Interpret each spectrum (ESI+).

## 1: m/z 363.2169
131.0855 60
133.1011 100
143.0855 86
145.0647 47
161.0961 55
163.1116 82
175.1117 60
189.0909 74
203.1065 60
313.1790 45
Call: Likely formula C21H30O5 ([M+H]+, ion C21H31O5+). Observed at 3.9 min.
Annotated peaks: m/z 313.1790 C20H25O3+ (loss of CH6O2); m/z 203.1065 C13H15O2+; m/z 189.0909 C12H13O2+; m/z 175.1117 C12H15O+; m/z 163.1116 C11H15O+; m/z 161.0961 C11H13O+; m/z 145.0647 C10H9O+; m/z 143.0855 C11H11+; m/z 133.1011 C10H13+

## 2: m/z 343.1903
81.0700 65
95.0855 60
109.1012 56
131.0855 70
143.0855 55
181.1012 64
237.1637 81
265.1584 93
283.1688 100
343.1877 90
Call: The ion is C21H27O4+. Observed at 3.9 min.
Annotated peaks: m/z 343.1877 C21H27O4+ precursor; m/z 283.1688 C19H23O2+ (loss of C2H4O2); m/z 265.1584 C19H21O+ (loss of C2H6O3); m/z 237.1637 C18H21+; m/z 181.1012 C14H13+; m/z 143.0855 C11H11+; m/z 109.1012 C8H13+; m/z 95.0855 C7H11+; m/z 81.0700 C6H9+

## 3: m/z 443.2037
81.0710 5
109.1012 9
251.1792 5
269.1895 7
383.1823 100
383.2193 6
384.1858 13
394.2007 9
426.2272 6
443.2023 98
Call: Likely formula C23H32O7 ([M+Na]+, ion C23H32NaO7+). Observed at 3.9 min.
Annotated peaks: m/z 443.2023 C23H32NaO7+ precursor; m/z 383.1823 C21H28NaO5+ (loss of C2H4O2); m/z 269.1895 C19H25O+; m/z 251.1792 C19H23+; m/z 109.1012 C8H13+

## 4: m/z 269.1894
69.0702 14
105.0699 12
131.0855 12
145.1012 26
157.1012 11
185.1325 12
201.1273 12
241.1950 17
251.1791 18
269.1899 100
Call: The ion is C19H25O+. Observed at 3.9 min.
Annotated peaks: m/z 269.1899 C19H25O+ precursor; m/z 251.1791 C19H23+ (loss of H2O); m/z 241.1950 C18H25+ (loss of CO); m/z 201.1273 C14H17O+ (loss of C5H8); m/z 185.1325 C14H17+ (loss of C5H8O); m/z 157.1012 C12H13+; m/z 105.0699 C8H9+; m/z 69.0702 C5H9+

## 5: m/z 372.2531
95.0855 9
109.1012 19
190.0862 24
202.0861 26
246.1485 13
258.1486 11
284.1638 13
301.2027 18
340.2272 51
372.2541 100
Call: Likely formula C23H33NO3 ([M+H]+, ion C23H34NO3+). Observed at 3.9 min.
Annotated peaks: m/z 372.2541 C23H34NO3+ precursor; m/z 340.2272 C22H30NO2+ (loss of CH4O); m/z 301.2027 C19H27NO2+•; m/z 284.1638 C18H22NO2+ (loss of C5H12O); m/z 258.1486 C16H20NO2+; m/z 246.1485 C15H20NO2+; m/z 202.0861 C12H12NO2+; m/z 190.0862 C11H12NO2+; m/z 109.1012 C8H13+; m/z 95.0855 C7H11+

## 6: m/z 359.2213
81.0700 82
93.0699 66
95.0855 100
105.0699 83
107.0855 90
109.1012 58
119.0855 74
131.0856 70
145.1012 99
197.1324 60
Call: The ion is C22H31O4+. Observed at 4.0 min.
Annotated peaks: m/z 197.1324 C15H17+; m/z 119.0855 C9H11+; m/z 109.1012 C8H13+; m/z 107.0855 C8H11+; m/z 105.0699 C8H9+; m/z 95.0855 C7H11+; m/z 93.0699 C7H9+; m/z 81.0700 C6H9+

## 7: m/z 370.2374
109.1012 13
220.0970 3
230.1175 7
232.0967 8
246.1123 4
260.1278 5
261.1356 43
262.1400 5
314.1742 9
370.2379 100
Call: Ion formula probably C23H32NO3+. Observed at 4.0 min.
Annotated peaks: m/z 370.2379 C23H32NO3+ precursor; m/z 314.1742 C19H24NO3+ (loss of C4H8); m/z 261.1356 C15H19NO3+•; m/z 260.1278 C15H18NO3+; m/z 246.1123 C14H16NO3+; m/z 232.0967 C13H14NO3+; m/z 230.1175 C14H16NO2+; m/z 220.0970 C12H14NO3+; m/z 109.1012 C8H13+

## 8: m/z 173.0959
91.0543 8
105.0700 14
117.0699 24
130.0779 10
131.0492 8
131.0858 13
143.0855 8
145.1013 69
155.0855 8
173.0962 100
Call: The ion is C12H13O+. Observed at 4.0 min.
Annotated peaks: m/z 173.0962 C12H13O+ precursor; m/z 155.0855 C12H11+ (loss of H2O); m/z 143.0855 C11H11+ (loss of CH2O); m/z 131.0492 C9H7O+ (loss of C3H6); m/z 130.0779 C10H10+•; m/z 117.0699 C9H9+ (loss of C3H4O); m/z 105.0700 C8H9+ (loss of C4H4O); m/z 91.0543 C7H7+ (loss of C5H6O)

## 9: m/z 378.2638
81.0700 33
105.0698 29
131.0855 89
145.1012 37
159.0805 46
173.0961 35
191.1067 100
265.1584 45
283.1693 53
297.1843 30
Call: Likely formula C22H32O4 ([M+NH4]+, ion C22H36NO4+). Observed at 4.0 min.
Annotated peaks: m/z 297.1843 C20H25O2+ (loss of C2H11NO2); m/z 283.1693 C19H23O2+ (loss of C3H13NO2); m/z 265.1584 C19H21O+; m/z 191.1067 C12H15O2+; m/z 173.0961 C12H13O+; m/z 159.0805 C11H11O+; m/z 105.0698 C8H9+; m/z 81.0700 C6H9+

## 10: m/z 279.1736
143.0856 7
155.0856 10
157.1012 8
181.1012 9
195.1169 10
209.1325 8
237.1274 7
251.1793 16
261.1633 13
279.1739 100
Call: The ion is C20H23O+. Observed at 4.0 min.
Annotated peaks: m/z 279.1739 C20H23O+ precursor; m/z 261.1633 C20H21+ (loss of H2O); m/z 251.1793 C19H23+ (loss of CO); m/z 237.1274 C17H17O+ (loss of C3H6); m/z 209.1325 C16H17+ (loss of C4H6O); m/z 195.1169 C15H15+ (loss of C5H8O); m/z 181.1012 C14H13+ (loss of C6H10O); m/z 157.1012 C12H13+; m/z 155.0856 C12H11+; m/z 143.0856 C11H11+

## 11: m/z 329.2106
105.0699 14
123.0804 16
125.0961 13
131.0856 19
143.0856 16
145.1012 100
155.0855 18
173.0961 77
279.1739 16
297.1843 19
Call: The ion is C21H29O3+. Observed at 4.0 min.
Annotated peaks: m/z 297.1843 C20H25O2+ (loss of CH4O); m/z 279.1739 C20H23O+ (loss of CH6O2); m/z 173.0961 C12H13O+; m/z 155.0855 C12H11+; m/z 143.0856 C11H11+; m/z 125.0961 C8H13O+; m/z 123.0804 C8H11O+; m/z 105.0699 C8H9+

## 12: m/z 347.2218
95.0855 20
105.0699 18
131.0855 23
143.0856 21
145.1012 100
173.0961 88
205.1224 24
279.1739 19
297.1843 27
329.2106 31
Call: The ion is C21H31O4+. Observed at 4.0 min.
Annotated peaks: m/z 329.2106 C21H29O3+ (loss of H2O); m/z 297.1843 C20H25O2+ (loss of CH6O2); m/z 279.1739 C20H23O+ (loss of CH8O3); m/z 205.1224 C13H17O2+; m/z 173.0961 C12H13O+; m/z 143.0856 C11H11+; m/z 105.0699 C8H9+; m/z 95.0855 C7H11+

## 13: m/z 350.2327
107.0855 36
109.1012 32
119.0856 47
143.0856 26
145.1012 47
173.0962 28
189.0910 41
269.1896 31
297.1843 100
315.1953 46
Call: Likely formula C20H28O4 ([M+NH4]+, ion C20H32NO4+). Observed at 4.1 min.
Annotated peaks: m/z 315.1953 C20H27O3+ (loss of H2O + NH3); m/z 297.1843 C20H25O2+ (loss of 2 H2O + NH3); m/z 269.1896 C19H25O+ (loss of CH7NO3); m/z 189.0910 C12H13O2+; m/z 173.0962 C12H13O+; m/z 143.0856 C11H11+; m/z 119.0856 C9H11+; m/z 109.1012 C8H13+; m/z 107.0855 C8H11+

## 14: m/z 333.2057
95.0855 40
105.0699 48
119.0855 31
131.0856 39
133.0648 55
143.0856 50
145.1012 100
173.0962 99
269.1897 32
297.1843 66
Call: The ion is C20H29O4+. Observed at 4.1 min.
Annotated peaks: m/z 297.1843 C20H25O2+ (loss of 2 H2O); m/z 269.1897 C19H25O+ (loss of CH2O2 + H2O); m/z 173.0962 C12H13O+; m/z 143.0856 C11H11+; m/z 133.0648 C9H9O+; m/z 119.0855 C9H11+; m/z 105.0699 C8H9+; m/z 95.0855 C7H11+

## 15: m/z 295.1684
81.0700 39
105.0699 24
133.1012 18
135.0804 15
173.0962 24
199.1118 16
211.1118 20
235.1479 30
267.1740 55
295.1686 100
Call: The ion is C20H23O2+. Observed at 4.1 min.
Annotated peaks: m/z 295.1686 C20H23O2+ precursor; m/z 267.1740 C19H23O+ (loss of CO); m/z 235.1479 C18H19+ (loss of C2H4O2); m/z 211.1118 C15H15O+ (loss of C5H8O); m/z 199.1118 C14H15O+ (loss of C6H8O); m/z 173.0962 C12H13O+; m/z 135.0804 C9H11O+; m/z 133.1012 C10H13+; m/z 105.0699 C8H9+; m/z 81.0700 C6H9+

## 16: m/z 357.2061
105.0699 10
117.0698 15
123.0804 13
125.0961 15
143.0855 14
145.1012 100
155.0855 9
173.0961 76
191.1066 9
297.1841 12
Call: The ion is C22H29O4+. Observed at 4.1 min.
Annotated peaks: m/z 297.1841 C20H25O2+ (loss of C2H4O2); m/z 191.1066 C12H15O2+; m/z 173.0961 C12H13O+; m/z 155.0855 C12H11+; m/z 143.0855 C11H11+; m/z 125.0961 C8H13O+; m/z 123.0804 C8H11O+; m/z 117.0698 C9H9+; m/z 105.0699 C8H9+

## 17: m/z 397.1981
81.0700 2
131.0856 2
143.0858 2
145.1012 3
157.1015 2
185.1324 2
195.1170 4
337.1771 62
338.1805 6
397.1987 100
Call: The ion is C22H30NaO5+. Observed at 4.1 min.
Annotated peaks: m/z 397.1987 C22H30NaO5+ precursor; m/z 337.1771 C20H26NaO3+ (loss of C2H4O2); m/z 195.1170 C15H15+; m/z 157.1015 C12H13+

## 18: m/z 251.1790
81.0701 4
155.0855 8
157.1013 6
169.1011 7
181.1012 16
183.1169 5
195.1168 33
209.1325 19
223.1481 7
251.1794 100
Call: The ion is C19H23+. Observed at 4.1 min.
Annotated peaks: m/z 251.1794 C19H23+ precursor; m/z 223.1481 C17H19+ (loss of C2H4); m/z 209.1325 C16H17+ (loss of C3H6); m/z 195.1168 C15H15+ (loss of C4H8); m/z 183.1169 C14H15+ (loss of C5H8); m/z 181.1012 C14H13+ (loss of C5H10); m/z 169.1011 C13H13+ (loss of C6H10); m/z 157.1013 C12H13+ (loss of C7H10); m/z 155.0855 C12H11+ (loss of C7H12); m/z 81.0701 C6H9+

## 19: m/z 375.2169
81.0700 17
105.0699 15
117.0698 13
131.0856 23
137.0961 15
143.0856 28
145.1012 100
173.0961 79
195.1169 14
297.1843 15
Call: Likely formula C22H30O5 ([M+H]+, ion C22H31O5+). Observed at 4.1 min.
Annotated peaks: m/z 297.1843 C20H25O2+ (loss of C2H6O3); m/z 195.1169 C15H15+; m/z 173.0961 C12H13O+; m/z 143.0856 C11H11+; m/z 137.0961 C9H13O+; m/z 117.0698 C9H9+; m/z 105.0699 C8H9+; m/z 81.0700 C6H9+
Chance of each structure for C22H30O5 [M+H]+: CC(=O)OC1OC(=O)C(CCC=C(C)C)C2CCC(C)=CCC=C(C=O)C12 25%; other 75%

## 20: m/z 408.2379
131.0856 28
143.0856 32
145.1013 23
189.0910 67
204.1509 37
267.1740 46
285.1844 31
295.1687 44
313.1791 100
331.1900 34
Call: Likely formula C22H30O6 ([M+NH4]+, ion C22H34NO6+). Observed at 4.1 min.
Annotated peaks: m/z 331.1900 C20H27O4+ (loss of C2H7NO2); m/z 313.1791 C20H25O3+ (loss of C2H9NO3); m/z 295.1687 C20H23O2+; m/z 285.1844 C19H25O2+; m/z 267.1740 C19H23O+; m/z 204.1509 C14H20O+•; m/z 189.0910 C12H13O2+; m/z 143.0856 C11H11+

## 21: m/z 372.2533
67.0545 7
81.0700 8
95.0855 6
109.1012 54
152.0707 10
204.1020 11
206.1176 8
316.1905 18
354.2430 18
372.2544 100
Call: Likely formula C23H33NO3 ([M+H]+, ion C23H34NO3+). Observed at 4.1 min.
Annotated peaks: m/z 372.2544 C23H34NO3+ precursor; m/z 354.2430 C23H32NO2+ (loss of H2O); m/z 316.1905 C19H26NO3+ (loss of C4H8); m/z 206.1176 C12H16NO2+; m/z 204.1020 C12H14NO2+; m/z 152.0707 C8H10NO2+; m/z 109.1012 C8H13+; m/z 95.0855 C7H11+; m/z 81.0700 C6H9+; m/z 67.0545 C5H7+

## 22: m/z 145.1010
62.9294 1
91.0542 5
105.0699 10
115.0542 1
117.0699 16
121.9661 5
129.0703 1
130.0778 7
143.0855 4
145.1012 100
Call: The ion is C11H13+. Observed at 4.2 min.
Annotated peaks: m/z 130.0778 C10H10+•; m/z 129.0703 C10H9+ (loss of CH4); m/z 117.0699 C9H9+ (loss of C2H4); m/z 115.0542 C9H7+ (loss of C2H6); m/z 105.0699 C8H9+ (loss of C3H4); m/z 91.0542 C7H7+ (loss of C4H6)

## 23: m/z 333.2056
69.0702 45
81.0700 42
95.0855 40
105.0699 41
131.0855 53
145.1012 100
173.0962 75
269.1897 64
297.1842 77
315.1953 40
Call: The ion is C20H29O4+. Observed at 4.2 min.
Annotated peaks: m/z 315.1953 C20H27O3+ (loss of H2O); m/z 297.1842 C20H25O2+ (loss of 2 H2O); m/z 269.1897 C19H25O+ (loss of CH2O2 + H2O); m/z 173.0962 C12H13O+; m/z 105.0699 C8H9+; m/z 95.0855 C7H11+; m/z 81.0700 C6H9+; m/z 69.0702 C5H9+

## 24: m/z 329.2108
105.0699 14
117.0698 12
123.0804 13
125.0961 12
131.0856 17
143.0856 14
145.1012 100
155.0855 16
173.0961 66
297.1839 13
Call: The ion is C21H29O3+. Observed at 4.3 min.
Annotated peaks: m/z 297.1839 C20H25O2+ (loss of CH4O); m/z 173.0961 C12H13O+; m/z 155.0855 C12H11+; m/z 143.0856 C11H11+; m/z 125.0961 C8H13O+; m/z 123.0804 C8H11O+; m/z 117.0698 C9H9+; m/z 105.0699 C8H9+

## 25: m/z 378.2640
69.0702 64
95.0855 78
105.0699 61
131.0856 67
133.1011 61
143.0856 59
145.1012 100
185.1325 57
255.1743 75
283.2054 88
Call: The ion is C22H36NO4+. Observed at 4.3 min.
Annotated peaks: m/z 283.2054 C20H27O+ (loss of C2H9NO3); m/z 185.1325 C14H17+; m/z 143.0856 C11H11+; m/z 133.1011 C10H13+; m/z 105.0699 C8H9+; m/z 95.0855 C7H11+; m/z 69.0702 C5H9+

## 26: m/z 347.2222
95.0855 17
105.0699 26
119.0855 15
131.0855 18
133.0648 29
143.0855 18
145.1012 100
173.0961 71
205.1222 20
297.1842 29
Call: The ion is C21H31O4+. Observed at 4.3 min.
Annotated peaks: m/z 297.1842 C20H25O2+ (loss of CH6O2); m/z 205.1222 C13H17O2+; m/z 173.0961 C12H13O+; m/z 143.0855 C11H11+; m/z 133.0648 C9H9O+; m/z 119.0855 C9H11+; m/z 105.0699 C8H9+; m/z 95.0855 C7H11+

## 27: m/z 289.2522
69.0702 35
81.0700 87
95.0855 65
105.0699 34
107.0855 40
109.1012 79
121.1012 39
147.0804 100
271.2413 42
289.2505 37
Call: The ion is C20H33O+. Observed at 4.3 min.
Annotated peaks: m/z 289.2505 C20H33O+ precursor; m/z 271.2413 C20H31+ (loss of H2O); m/z 147.0804 C10H11O+; m/z 121.1012 C9H13+; m/z 109.1012 C8H13+; m/z 107.0855 C8H11+; m/z 105.0699 C8H9+; m/z 95.0855 C7H11+; m/z 81.0700 C6H9+; m/z 69.0702 C5H9+

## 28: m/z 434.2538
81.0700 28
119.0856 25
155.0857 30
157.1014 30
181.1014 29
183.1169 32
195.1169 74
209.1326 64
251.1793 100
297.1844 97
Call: The ion is C24H36NO6+. Likely class: Prenol lipids. Observed at 4.3 min.
Annotated peaks: m/z 297.1844 C20H25O2+; m/z 251.1793 C19H23+; m/z 209.1326 C16H17+; m/z 195.1169 C15H15+; m/z 183.1169 C14H15+; m/z 181.1014 C14H13+; m/z 157.1014 C12H13+; m/z 155.0857 C12H11+; m/z 119.0856 C9H11+; m/z 81.0700 C6H9+

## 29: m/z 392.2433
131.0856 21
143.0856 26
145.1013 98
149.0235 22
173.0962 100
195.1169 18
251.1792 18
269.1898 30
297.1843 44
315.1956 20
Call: Likely formula C22H30O5 ([M+NH4]+, ion C22H34NO5+). Observed at 4.4 min.
Annotated peaks: m/z 315.1956 C20H27O3+ (loss of C2H7NO2); m/z 297.1843 C20H25O2+ (loss of C2H9NO3); m/z 269.1898 C19H25O+; m/z 251.1792 C19H23+; m/z 195.1169 C15H15+; m/z 173.0962 C12H13O+; m/z 149.0235 C8H5O3+; m/z 143.0856 C11H11+
Chance of each structure for C22H30O5 [M+NH4]+: CC(=O)OC1OC(=O)C(CCC=C(C)C)C2CCC(C)=CCC=C(C=O)C12 30%; other 70%

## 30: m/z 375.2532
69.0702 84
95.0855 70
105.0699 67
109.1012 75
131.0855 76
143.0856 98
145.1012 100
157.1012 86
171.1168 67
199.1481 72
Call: Level 3: related to the [M+H-2H2O]+ ion of cholic acid, CC(CCC(=O)O)C1CCC2C3C(O)CC4CC(O)CCC4(C)C3CC(O)C12C, with +O -CH2 (+1.9793 Da). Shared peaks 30, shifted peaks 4. Ion formula C23H35O4+. The formula is firmer than the structure. Observed at 4.4 min.
Annotated peaks: m/z 199.1481 C15H19+; m/z 171.1168 C13H15+; m/z 157.1012 C12H13+; m/z 143.0856 C11H11+; m/z 109.1012 C8H13+; m/z 105.0699 C8H9+; m/z 95.0855 C7H11+; m/z 69.0702 C5H9+

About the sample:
Source given for the study: environmental samples
Instrument: Q Exactive
Preparation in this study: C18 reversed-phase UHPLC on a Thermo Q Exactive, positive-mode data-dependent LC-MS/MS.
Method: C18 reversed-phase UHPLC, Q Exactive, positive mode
Study: EMP 500 Metabolomics
Accession: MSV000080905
